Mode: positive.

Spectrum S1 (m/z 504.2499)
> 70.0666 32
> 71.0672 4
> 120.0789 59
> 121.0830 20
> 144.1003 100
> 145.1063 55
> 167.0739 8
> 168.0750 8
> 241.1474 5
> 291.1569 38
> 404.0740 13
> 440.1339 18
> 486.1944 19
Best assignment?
Unknown. It comes off at 16.5 min.

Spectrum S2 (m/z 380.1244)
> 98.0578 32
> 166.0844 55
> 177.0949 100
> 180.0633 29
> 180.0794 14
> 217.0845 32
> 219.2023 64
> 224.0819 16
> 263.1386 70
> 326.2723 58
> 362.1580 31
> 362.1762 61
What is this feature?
No annotation. It comes off at 16.5 min.

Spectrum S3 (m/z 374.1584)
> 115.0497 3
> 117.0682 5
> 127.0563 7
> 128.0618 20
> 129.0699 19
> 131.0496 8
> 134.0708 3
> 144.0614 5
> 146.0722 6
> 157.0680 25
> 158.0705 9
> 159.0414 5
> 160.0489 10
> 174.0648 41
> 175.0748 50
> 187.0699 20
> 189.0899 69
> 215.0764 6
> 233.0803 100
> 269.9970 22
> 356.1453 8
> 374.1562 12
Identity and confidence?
No confident match or formula. It comes off at 16.5 min.

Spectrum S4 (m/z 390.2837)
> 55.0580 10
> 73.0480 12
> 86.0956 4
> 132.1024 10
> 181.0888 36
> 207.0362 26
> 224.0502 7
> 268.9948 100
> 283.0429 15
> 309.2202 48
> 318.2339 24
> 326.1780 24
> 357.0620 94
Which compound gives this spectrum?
Unknown. It comes off at 16.3 min.

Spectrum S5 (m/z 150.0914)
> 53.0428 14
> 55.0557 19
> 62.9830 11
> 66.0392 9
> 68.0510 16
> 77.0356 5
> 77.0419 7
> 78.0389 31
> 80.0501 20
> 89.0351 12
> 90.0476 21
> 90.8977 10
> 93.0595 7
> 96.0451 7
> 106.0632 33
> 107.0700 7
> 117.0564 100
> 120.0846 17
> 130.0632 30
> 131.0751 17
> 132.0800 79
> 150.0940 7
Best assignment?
Composition C9H12NO+; not identified further. Possibly formed in the source. (p = 0.90). It comes off at 16.3 min.
Assigned peaks: m/z 132.0800 C9H10N+ loss of H2O; m/z 117.0564 C8H7N+•; m/z 96.0451 C5H6NO+ loss of C4H6; m/z 90.0476 C7H6+•; m/z 80.0501 C5H6N+ loss of C4H6O

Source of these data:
Source given for the study: vinegar
Instrument: Agilent 5977B,  TripleTOF5600
Sample metadata: material: commercial vinegar
Dataset: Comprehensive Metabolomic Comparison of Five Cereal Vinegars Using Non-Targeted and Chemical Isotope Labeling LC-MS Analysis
Tags: GC-MS, LC-MS
